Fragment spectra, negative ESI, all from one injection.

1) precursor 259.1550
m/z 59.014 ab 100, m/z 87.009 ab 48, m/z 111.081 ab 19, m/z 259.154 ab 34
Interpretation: Ion formula C13H23O5-; adduct and structure open. RT = 0.7 min Collision energy 30.
Peak assignments: 59.014 C2H3O2-; 87.009 C3H3O3-; 111.081 C7H11O-; 259.154 precursor

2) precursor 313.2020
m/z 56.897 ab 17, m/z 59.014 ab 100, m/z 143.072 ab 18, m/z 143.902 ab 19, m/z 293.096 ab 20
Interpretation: Ion formula C17H29O5-; adduct and structure open. RT = 0.7 min Collision energy 30.
Peak assignments: 59.014 C2H3O2-; 143.072 C7H11O3-

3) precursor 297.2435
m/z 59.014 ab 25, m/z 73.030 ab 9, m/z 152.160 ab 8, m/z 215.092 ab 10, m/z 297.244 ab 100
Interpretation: Ion formula C18H33O3-; adduct and structure open. RT = 0.7 min Collision energy 30.
Peak assignments: 59.014 C2H3O2-; 73.030 C3H5O2-; 297.244 precursor

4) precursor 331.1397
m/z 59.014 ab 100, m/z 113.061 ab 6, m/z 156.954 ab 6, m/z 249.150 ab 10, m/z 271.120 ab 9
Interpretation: Ion formula C15H23O8-; adduct and structure open. RT = 0.7 min Collision energy 30.
Peak assignments: 59.014 C2H3O2-; 113.061 C6H9O2-

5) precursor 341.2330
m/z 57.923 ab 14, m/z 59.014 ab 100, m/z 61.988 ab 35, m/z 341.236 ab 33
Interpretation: Ion formula C19H33O5-; adduct and structure open. RT = 0.7 min Collision energy 30.
Peak assignments: 59.014 C2H3O2-; 341.236 precursor

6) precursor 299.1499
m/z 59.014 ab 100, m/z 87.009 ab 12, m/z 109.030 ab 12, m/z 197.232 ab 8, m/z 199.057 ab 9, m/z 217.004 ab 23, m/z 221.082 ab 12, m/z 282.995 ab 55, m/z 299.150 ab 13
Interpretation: Ion formula C15H23O6-; adduct and structure open. This ion alone may not settle the call. RT = 0.8 min Collision energy 30.
Peak assignments: 59.014 C2H3O2-; 87.009 C3H3O3-; 109.030 C6H5O2-; 221.082 C12H13O4- (loss of C3H10O2); 299.150 precursor

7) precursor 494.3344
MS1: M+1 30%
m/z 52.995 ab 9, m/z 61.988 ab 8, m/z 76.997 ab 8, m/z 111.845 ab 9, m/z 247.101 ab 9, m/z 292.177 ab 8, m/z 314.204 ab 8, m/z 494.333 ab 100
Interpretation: Not annotated. RT = 0.8 min Collision energy 30.

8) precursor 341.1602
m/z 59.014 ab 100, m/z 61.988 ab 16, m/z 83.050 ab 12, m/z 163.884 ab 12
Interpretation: Ion formula C17H25O7-; adduct and structure open. RT = 0.8 min Collision energy 30.
Peak assignments: 59.014 C2H3O2-; 83.050 C5H7O-

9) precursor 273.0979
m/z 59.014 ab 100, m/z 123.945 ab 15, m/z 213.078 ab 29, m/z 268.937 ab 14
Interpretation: Ion formula C12H17O7-; adduct and structure open. RT = 0.8 min Collision energy 30.
Peak assignments: 59.014 C2H3O2-; 213.078 C10H13O5- (loss of C2H4O2)

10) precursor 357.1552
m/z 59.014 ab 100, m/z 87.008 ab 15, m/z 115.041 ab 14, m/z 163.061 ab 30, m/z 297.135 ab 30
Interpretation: Ion formula C17H25O8-; adduct and structure open. RT = 0.8 min Collision energy 30.
Peak assignments: 59.014 C2H3O2-; 87.008 C3H3O3-; 115.041 C5H7O3-; 163.061 C6H11O5-; 297.135 C15H21O6- (loss of C2H4O2)

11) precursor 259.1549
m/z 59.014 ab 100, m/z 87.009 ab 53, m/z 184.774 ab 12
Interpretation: Ion formula C13H23O5-; adduct and structure open. RT = 0.8 min Collision energy 30.
Peak assignments: 59.014 C2H3O2-; 87.009 C3H3O3-

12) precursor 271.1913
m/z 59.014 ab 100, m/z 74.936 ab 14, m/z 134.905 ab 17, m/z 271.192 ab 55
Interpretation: Ion formula C15H27O4-; adduct and structure open. RT = 0.8 min Collision energy 30.
Peak assignments: 59.014 C2H3O2-; 271.192 precursor

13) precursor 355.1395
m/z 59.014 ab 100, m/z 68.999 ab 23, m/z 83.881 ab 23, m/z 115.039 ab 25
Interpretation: Ion formula C17H23O8-; adduct and structure open. RT = 0.8 min Collision energy 30.
Peak assignments: 59.014 C2H3O2-; 115.039 C5H7O3-

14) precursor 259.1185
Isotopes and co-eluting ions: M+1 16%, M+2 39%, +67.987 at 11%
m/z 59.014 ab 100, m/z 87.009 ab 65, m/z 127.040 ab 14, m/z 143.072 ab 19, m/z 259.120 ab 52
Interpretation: Ion formula C12H19O6-; adduct and structure open. RT = 0.8 min Collision energy 30.
Peak assignments: 59.014 C2H3O2-; 87.009 C3H3O3-; 127.040 C6H7O3-; 143.072 C7H11O3-; 259.120 precursor

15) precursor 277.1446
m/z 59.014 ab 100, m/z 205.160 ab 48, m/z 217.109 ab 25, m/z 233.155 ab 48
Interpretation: Ion formula C16H21O4-; adduct and structure open. RT = 0.8 min Collision energy 30.
Structure candidates for C15H20O2 [M+HCOO]-, most likely first: C=C1C(=O)OC2CC3(C)CCCC(=C)C3CC12: 0.20; something else: 0.80
Peak assignments: 59.014 C2H3O2-; 205.160 C14H21O- (loss of C2O3); 233.155 C15H21O2- (loss of CO2)

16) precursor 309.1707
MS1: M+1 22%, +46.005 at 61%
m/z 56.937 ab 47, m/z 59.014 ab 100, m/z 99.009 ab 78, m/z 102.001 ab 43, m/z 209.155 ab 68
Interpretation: Ion formula C17H25O5-; adduct and structure open. RT = 0.8 min Collision energy 30.
Peak assignments: 59.014 C2H3O2-; 99.009 C4H3O3-; 209.155 C13H21O2-

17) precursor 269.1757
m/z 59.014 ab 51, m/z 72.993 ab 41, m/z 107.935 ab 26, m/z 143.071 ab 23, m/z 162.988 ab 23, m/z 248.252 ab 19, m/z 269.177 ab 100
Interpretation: Ion formula C15H25O4-; adduct and structure open. RT = 0.8 min Collision energy 30.
Peak assignments: 59.014 C2H3O2-; 72.993 C2HO3-; 143.071 C7H11O3-; 269.177 precursor

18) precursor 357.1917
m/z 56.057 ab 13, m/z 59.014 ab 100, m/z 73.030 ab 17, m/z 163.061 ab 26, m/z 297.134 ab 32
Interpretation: Ion formula C18H29O7-; adduct and structure open. RT = 0.8 min Collision energy 30.
Peak assignments: 59.014 C2H3O2-; 73.030 C3H5O2-; 163.061 C6H11O5-; 297.134 C15H21O6- (loss of C3H8O)

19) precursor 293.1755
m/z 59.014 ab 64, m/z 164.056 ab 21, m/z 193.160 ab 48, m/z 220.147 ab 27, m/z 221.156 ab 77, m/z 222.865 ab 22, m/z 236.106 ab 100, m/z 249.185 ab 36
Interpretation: Likely formula C17H26O4 ([M-H]-, ion C17H25O4-). RT = 0.9 min Collision energy 30.
Peak assignments: 59.014 C2H3O2-; 193.160 C13H21O-; 220.147 C14H20O2-•; 236.106 C13H16O4-•

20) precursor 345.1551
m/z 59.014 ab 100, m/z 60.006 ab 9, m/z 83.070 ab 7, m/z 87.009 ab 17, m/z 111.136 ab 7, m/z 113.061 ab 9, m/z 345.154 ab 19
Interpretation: Ion formula C16H25O8-; adduct and structure open. RT = 0.9 min Collision energy 30.
Peak assignments: 59.014 C2H3O2-; 87.009 C3H3O3-; 113.061 C6H9O2-; 345.154 precursor

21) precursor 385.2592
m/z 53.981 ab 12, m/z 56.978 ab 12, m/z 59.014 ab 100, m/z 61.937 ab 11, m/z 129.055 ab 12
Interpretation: Ion formula C21H37O6-; adduct and structure open. RT = 0.9 min Collision energy 30.
Peak assignments: 59.014 C2H3O2-; 129.055 C6H9O3-

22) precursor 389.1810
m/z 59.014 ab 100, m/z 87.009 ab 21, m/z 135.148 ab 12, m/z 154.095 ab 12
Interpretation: Ion formula C18H29O9-; adduct and structure open. RT = 0.9 min Collision energy 30.
Peak assignments: 59.014 C2H3O2-; 87.009 C3H3O3-

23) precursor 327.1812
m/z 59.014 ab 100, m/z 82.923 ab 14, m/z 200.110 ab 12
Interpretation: Ion formula C17H27O6-; adduct and structure open. RT = 0.9 min Collision energy 30.
Peak assignments: 59.014 C2H3O2-

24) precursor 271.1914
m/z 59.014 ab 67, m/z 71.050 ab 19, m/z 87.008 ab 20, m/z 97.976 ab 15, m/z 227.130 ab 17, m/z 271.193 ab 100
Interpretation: Ion formula C15H27O4-; adduct and structure open. RT = 0.9 min Collision energy 30.
Peak assignments: 59.014 C2H3O2-; 71.050 C4H7O-; 87.008 C3H3O3-; 227.130 C12H19O4- (loss of C3H8); 271.193 precursor

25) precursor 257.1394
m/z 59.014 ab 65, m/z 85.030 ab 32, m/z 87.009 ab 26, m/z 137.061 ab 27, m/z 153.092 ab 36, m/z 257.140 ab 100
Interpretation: Ion formula C13H21O5-; adduct and structure open. RT = 0.9 min Collision energy 30.
Peak assignments: 59.014 C2H3O2-; 85.030 C4H5O2-; 87.009 C3H3O3-; 137.061 C8H9O2-; 153.092 C9H13O2-; 257.140 precursor

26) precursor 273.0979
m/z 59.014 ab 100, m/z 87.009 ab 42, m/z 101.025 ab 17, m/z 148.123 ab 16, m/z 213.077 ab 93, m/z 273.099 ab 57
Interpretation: Ion formula C12H17O7-; adduct and structure open. RT = 0.9 min Collision energy 30.
Peak assignments: 59.014 C2H3O2-; 87.009 C3H3O3-; 101.025 C4H5O3-; 213.077 C10H13O5- (loss of C2H4O2); 273.099 precursor

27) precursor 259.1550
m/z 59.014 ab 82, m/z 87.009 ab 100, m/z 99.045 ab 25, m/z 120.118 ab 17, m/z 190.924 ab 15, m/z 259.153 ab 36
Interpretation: Ion formula C13H23O5-; adduct and structure open. RT = 0.9 min Collision energy 30.
Peak assignments: 59.014 C2H3O2-; 87.009 C3H3O3-; 99.045 C5H7O2-; 259.153 precursor

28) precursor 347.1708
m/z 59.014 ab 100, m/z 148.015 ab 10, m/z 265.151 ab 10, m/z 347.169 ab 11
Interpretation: Ion formula C16H27O8-; adduct and structure open. RT = 0.9 min Collision energy 30.
Peak assignments: 59.014 C2H3O2-; 347.169 precursor

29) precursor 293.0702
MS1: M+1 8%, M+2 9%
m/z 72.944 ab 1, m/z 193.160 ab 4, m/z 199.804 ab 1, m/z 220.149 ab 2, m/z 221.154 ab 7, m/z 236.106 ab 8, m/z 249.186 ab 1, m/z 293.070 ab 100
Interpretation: No confident match or formula. RT = 0.9 min Collision energy 30.

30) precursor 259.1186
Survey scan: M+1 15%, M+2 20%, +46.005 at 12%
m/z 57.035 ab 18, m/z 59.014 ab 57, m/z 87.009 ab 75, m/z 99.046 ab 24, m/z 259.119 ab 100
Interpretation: Ion formula C12H19O6-; adduct and structure open. RT = 0.9 min Collision energy 30.
Peak assignments: 57.035 C3H5O-; 59.014 C2H3O2-; 87.009 C3H3O3-; 99.046 C5H7O2-; 259.119 precursor

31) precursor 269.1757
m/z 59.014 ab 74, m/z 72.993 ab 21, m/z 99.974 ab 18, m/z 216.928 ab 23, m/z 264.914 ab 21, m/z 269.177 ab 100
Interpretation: Ion formula C15H25O4-; adduct and structure open. RT = 0.9 min Collision energy 30.
Peak assignments: 59.014 C2H3O2-; 72.993 C2HO3-; 269.177 precursor

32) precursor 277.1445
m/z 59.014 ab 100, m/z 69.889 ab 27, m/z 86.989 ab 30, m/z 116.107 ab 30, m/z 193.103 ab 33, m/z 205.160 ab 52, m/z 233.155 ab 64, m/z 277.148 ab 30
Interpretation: Ion formula C16H21O4-; adduct and structure open. RT = 0.9 min Collision energy 30.
Structure candidates for C15H20O2 [M+HCOO]-, most likely first: C=C1C(=O)OC2CC3(C)CCCC(=C)C3CC12: 0.11; something else: 0.89
Peak assignments: 59.014 C2H3O2-; 193.103 C15H13- (loss of CH8O4); 205.160 C14H21O- (loss of C2O3); 233.155 C15H21O2- (loss of CO2); 277.148 precursor

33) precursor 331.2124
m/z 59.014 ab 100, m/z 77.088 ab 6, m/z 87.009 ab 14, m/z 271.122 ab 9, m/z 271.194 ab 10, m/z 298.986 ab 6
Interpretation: Ion formula C17H31O6-; adduct and structure open. RT = 0.9 min Collision energy 30.
Peak assignments: 59.014 C2H3O2-; 87.009 C3H3O3-

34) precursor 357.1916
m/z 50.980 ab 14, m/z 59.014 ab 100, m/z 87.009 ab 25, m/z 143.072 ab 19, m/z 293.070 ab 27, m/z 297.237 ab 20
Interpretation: Ion formula C18H29O7-; adduct and structure open. RT = 0.9 min Collision energy 30.
Peak assignments: 59.014 C2H3O2-; 87.009 C3H3O3-; 143.072 C7H11O3-

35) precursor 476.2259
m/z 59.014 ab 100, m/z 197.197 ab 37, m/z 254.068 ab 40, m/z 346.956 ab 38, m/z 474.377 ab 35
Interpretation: No confident match or formula. RT = 0.9 min Collision energy 30.

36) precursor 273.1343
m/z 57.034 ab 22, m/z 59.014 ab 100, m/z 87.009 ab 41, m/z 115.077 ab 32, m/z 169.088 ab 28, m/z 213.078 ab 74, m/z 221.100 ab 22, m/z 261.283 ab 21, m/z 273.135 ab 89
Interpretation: Ion formula C13H21O6-; adduct and structure open. RT = 0.9 min Collision energy 30.
Peak assignments: 57.034 C3H5O-; 59.014 C2H3O2-; 87.009 C3H3O3-; 115.077 C6H11O2-; 213.078 C10H13O5- (loss of C3H8O); 273.135 precursor

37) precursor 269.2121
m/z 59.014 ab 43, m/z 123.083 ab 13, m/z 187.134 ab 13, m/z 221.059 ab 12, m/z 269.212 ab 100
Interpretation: Ion formula C16H29O3-; adduct and structure open. RT = 0.9 min Collision energy 30.
Peak assignments: 59.014 C2H3O2-; 187.134 C10H19O3- (loss of C6H10); 269.212 precursor

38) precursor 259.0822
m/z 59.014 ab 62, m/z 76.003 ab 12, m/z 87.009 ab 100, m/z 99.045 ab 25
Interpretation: Ion formula C11H15O7-; adduct and structure open. RT = 0.9 min Collision energy 30.
Peak assignments: 59.014 C2H3O2-; 87.009 C3H3O3-; 99.045 C5H7O2-

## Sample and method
Organism: Caenorhabditis elegans
Acquired on: Thermo Orbitrap ID-X Tribrid
Time: day 1 adult
Genotype: osm-8(dr170) mutant
Medium: NGM plates with OP50, 51 mM NaCl
Material: whole worms (day 1 adults)
Method: negative mode lipidomics, C18
This injection: sample source: C.Elegans tissue
Project: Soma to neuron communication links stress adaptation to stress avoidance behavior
